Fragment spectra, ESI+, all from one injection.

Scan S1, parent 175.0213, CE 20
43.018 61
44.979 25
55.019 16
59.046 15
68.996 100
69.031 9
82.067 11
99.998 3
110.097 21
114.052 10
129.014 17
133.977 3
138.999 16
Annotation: Ion formula C6H7O6+; adduct and structure open. This ion alone may not settle the call. Estimated probability 0.93. It comes off at 2.2 min.

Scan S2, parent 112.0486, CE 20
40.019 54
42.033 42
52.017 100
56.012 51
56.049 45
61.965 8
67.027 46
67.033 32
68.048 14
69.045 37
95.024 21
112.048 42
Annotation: Losses: H3N (ammonia) to 95.024. Level 3: C4H5N3O | [M+H]+ | Cytosine or isomer | c1c[nH]c(=O)nc1N. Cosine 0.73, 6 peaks. It comes off at 3.7 min.

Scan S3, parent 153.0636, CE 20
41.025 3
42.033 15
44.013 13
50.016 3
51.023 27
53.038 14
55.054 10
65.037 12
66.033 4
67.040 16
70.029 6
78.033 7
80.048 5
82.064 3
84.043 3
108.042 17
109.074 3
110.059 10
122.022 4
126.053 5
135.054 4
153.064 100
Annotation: Ion formula C7H9N2O2+; adduct and structure open. Class: Pyridines and derivatives. Estimated probability 1.00. It comes off at 4.7 min.

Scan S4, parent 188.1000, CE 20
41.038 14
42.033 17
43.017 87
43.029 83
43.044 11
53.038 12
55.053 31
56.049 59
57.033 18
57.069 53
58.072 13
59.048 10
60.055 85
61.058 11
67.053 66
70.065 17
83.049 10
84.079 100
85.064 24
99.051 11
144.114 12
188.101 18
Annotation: Fragments: 84.079 C5H10N+, 67.053 C5H7+, 43.017 C2H3O+. Likely formula C7H13N3O3 ([M+H]+, ion C7H14N3O3+). Estimated probability 0.92. It comes off at 2.1 min.
Chance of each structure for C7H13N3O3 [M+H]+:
- 6-(diaminomethylideneamino)-2-oxohexanoic acid, NC(N)=NCCCCC(=O)C(=O)O, p=22%
- 5-guanidino-3-methyl-2-oxopentanoic acid, CC(CCNC(=N)N)C(=O)C(=O)O, p=14%
- other, p=64%

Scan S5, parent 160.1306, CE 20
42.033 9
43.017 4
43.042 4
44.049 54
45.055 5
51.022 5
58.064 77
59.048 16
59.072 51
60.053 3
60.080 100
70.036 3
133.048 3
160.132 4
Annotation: Ion formula C8H18NO2+; adduct and structure open. Class: Carboxylic acids and derivatives. Estimated probability 1.00. It comes off at 2.2 min.

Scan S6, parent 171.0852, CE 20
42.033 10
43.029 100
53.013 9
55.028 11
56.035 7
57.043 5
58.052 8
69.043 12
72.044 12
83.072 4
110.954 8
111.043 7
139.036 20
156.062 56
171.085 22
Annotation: Assigned ions: 72.044 C3H6NO+, 69.043 C3H5N2+, 55.028 C2H3N2+, 42.033 C2H4N+. Ion formula C6H11N4O2+; adduct and structure open. Class: Diazines. Estimated probability 1.00. It comes off at 4.3 min.

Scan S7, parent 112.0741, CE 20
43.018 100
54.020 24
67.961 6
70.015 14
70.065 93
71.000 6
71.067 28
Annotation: Ion formula C6H10NO+; adduct and structure open. Estimated probability 0.99. It comes off at 4.7 min.
Chance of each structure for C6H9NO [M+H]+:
- Cc1nc(C)c(C)o1, p=10%
- other, p=90%

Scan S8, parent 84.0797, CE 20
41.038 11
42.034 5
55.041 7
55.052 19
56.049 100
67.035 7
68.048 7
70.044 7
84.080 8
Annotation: Fragments: 56.049 C3H6N+, 55.052 C4H7+. Ion formula C5H10N+; adduct and structure open. Estimated probability 1.00. It comes off at 2.1 min.

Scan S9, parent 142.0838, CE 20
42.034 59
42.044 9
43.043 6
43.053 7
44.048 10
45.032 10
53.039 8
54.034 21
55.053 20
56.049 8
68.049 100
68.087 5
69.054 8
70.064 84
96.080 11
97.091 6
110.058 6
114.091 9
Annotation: Ion formula C7H12NO2+; adduct and structure open. May be an in-source fragment. Estimated probability 0.99. It comes off at 2.1 min.

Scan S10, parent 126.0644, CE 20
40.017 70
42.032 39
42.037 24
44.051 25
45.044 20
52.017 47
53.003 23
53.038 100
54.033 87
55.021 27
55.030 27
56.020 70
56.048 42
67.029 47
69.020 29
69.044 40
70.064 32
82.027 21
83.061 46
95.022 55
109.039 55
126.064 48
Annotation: Main product ions: 95.022 C4H3N2O+, 54.033 C3H4N+, 53.038 C4H5+, 40.017 C2H2N+. Ion formula C5H8N3O+; adduct and structure open. Estimated probability 0.95. It comes off at 2.1 min.

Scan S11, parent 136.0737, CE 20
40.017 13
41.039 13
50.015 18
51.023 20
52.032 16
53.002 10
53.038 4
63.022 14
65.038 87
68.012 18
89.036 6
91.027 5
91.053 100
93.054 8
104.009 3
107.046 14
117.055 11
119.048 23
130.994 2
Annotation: Ion formula C8H10NO+; adduct and structure open. Estimated probability 0.92. It comes off at 3.0 min.

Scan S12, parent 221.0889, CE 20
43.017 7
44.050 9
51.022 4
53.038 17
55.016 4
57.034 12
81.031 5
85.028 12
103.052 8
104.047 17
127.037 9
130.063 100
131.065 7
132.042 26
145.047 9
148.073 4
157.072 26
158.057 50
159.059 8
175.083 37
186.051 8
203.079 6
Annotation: Likely formula C11H12N2O3 ([M+H]+, ion C11H13N2O3+). Class: Indoles and derivatives. Estimated probability 0.95. It comes off at 4.4 min.
Chance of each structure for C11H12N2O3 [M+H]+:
- Oxindolylalanine, NC(CC1C(=O)Nc2ccccc21)C(=O)O, p=39%
- 2-amino-3-(3-hydroxyindol-3-yl)propanoic acid, NC(CC1(O)C=Nc2ccccc21)C(=O)O, p=5%
- 2-(3-amino-2-oxo-3,4-dihydro-1H-quinolin-4-yl)acetic acid, NC1C(=O)Nc2ccccc2C1CC(=O)O, p=4%
- NC1CC2(O)C(O)c3ccccc3N2C1=O (in silico), p=3%
- other, p=49%

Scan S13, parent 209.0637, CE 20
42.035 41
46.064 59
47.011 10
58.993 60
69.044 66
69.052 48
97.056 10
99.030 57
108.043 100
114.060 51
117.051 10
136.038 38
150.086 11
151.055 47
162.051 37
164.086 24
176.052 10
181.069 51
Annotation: The ion is best explained as C6H8F3N4O+. It comes off at 3.5 min.

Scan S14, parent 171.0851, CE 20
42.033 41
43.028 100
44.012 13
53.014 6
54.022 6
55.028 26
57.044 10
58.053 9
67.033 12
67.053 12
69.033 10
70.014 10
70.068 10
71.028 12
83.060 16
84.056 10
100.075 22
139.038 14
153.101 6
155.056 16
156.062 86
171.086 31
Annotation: Fragments: 155.056 C5H7N4O2+, 100.075 C5H10NO+, 83.060 C4H7N2+, 55.028 C2H3N2+, 44.012 CH2NO+, 42.033 C2H4N+. Ion formula C6H11N4O2+; adduct and structure open. Class: Diazines. Estimated probability 1.00. It comes off at 2.7 min.

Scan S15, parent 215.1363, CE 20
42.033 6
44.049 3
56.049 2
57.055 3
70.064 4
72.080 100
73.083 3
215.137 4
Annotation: Fragment formulas: 72.080 C4H10N+, 70.064 C4H8N+, 42.033 C2H4N+. Likely formula C10H18N2O3 ([M+H]+, ion C10H19N2O3+). Estimated probability 0.93. It comes off at 2.2 min.

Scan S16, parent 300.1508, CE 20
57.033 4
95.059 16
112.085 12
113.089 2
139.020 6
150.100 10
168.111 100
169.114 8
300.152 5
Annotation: Likely formula C13H21N3O5 ([M+H]+, ion C13H22N3O5+). Estimated probability 0.90. It comes off at 3.4 min.
Chance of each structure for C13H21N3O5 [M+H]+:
- CCC(=O)NCCc1cn(C2OC(CO)C(O)C2O)cn1, p=35%
- other, p=65%

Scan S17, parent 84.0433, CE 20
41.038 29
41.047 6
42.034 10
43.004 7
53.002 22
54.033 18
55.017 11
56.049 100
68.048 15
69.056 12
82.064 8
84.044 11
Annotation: Ion formula C4H6NO+; adduct and structure open. Estimated probability 1.00. It comes off at 2.4 min.

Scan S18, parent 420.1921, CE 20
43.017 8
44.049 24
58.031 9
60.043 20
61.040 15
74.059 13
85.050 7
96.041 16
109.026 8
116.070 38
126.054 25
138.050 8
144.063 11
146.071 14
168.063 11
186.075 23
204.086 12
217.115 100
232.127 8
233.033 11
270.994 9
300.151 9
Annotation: Main product ions: 217.115 C9H17N2O4+, 126.054 C6H8NO2+, 116.070 C5H10NO2+, 44.049 C2H6N+. Likely formula C17H29N3O9 ([M+H]+, ion C17H30N3O9+). Class: Organooxygen compounds. Estimated probability 0.92. It comes off at 2.3 min.
Chance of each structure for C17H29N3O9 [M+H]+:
- CC(=O)NC1C(OC(C)C(N)C(=O)N2CCCC2C(=O)O)OC(CO)C(O)C1O (in silico), p=20%
- other, p=80%

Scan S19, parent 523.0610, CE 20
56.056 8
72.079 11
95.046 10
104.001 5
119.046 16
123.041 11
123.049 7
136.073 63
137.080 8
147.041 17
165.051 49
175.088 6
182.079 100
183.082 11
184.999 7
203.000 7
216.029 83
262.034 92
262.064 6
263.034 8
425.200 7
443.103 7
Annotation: Ion formula C18H23N2O12S2+; adduct and structure open. Class: Carboxylic acids and derivatives. Estimated probability 0.99. It comes off at 4.4 min.

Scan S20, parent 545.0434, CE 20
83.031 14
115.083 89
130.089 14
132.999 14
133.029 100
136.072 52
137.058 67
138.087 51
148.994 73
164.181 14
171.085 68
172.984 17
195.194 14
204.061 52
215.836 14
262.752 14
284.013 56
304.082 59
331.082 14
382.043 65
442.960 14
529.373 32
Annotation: Ion formula C18H22N2NaO12S2+; adduct and structure open. This ion alone may not settle the call. Estimated probability 0.97. It comes off at 4.2 min.

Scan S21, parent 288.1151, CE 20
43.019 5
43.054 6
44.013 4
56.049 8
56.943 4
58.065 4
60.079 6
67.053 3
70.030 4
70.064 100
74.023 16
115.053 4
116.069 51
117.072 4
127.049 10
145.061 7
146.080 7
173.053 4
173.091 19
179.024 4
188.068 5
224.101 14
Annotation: Main product ions: 173.091 C7H13N2O3+, 116.069 C5H10NO2+, 74.023 C2H4NO2+, 70.064 C4H8N+. Likely formula C11H17N3O6 ([M+H]+, ion C11H18N3O6+). Estimated probability 0.96. It comes off at 3.2 min.
Chance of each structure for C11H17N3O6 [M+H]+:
- Asp-Gly-Pro, NC(CC(=O)O)C(=O)NCC(=O)N1CCCC1C(=O)O, p=22%
- NC(CC(=O)NCC(=O)N1CCCC1C(=O)O)C(=O)O (in silico), p=14%
- other, p=64%

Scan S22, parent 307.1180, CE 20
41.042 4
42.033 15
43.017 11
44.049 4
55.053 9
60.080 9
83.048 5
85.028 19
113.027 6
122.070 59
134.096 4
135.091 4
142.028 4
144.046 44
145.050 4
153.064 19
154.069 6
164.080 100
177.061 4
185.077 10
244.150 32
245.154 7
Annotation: Likely formula C14H19N4O2S ([M]+, ion C14H19N4O2S+). Estimated probability 0.95. It comes off at 4.7 min.
Chance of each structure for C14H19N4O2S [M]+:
- CC(=O)Nc1nc(C)ncc1C[n+]1csc(CCO)c1C (in silico), p=13%
- CC(=O)OCCc1sc[n+](Cc2cnc(C)nc2N)c1C, p=8%
- other, p=79%

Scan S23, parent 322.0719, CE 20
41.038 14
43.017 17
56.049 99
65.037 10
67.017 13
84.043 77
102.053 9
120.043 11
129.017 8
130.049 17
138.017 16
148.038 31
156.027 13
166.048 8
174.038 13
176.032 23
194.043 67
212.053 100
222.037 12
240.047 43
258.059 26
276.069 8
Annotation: Likely formula C11H15NO10 ([M+H]+, ion C11H16NO10+). Class: Carboxylic acids and derivatives. Estimated probability 0.98. It comes off at 3.4 min.
Chance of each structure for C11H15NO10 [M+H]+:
- O=C(O)CCC(NC(=O)CC(O)(CC(=O)O)C(=O)O)C(=O)O, p=10%
- O=C(O)CCC(NC(=O)C(O)(CC(=O)O)CC(=O)O)C(=O)O, p=7%
- other, p=83%

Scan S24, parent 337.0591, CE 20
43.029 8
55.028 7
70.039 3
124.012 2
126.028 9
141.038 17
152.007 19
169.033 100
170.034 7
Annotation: Ion formula C10H9N8O6+; adduct and structure open. Estimated probability 0.96. It comes off at 2.2 min.

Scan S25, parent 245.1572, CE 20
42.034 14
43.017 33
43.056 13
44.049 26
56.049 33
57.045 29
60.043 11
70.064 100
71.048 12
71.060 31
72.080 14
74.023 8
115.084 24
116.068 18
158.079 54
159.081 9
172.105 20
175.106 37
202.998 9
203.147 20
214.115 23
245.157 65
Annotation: Peaks explained: 175.106 C7H15N2O3+, 158.079 C7H12NO3+, 71.060 C3H7N2+, 70.064 C4H8N+, 56.049 C3H6N+, 43.017 C2H3O+. Likely formula C10H20N4O3 ([M+H]+, ion C10H21N4O3+). Estimated probability 0.91. It comes off at 4.1 min.
Chance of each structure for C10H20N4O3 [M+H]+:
- CN=C(NC)NCCCC(NC(C)=O)C(=O)O (in silico), p=21%
- other, p=79%

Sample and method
Species: Homo sapiens
MS platform: Bruker TIMS tof MS
Extract: FASP filtrate
Material: urine
Sample: factor: Metabolite peak Area; chromatography: Reversed phase; Bruker Intensity Solo 1.8 C18-2 (2.1 × 100 mm 1.8 μm 90 Å)
Dataset: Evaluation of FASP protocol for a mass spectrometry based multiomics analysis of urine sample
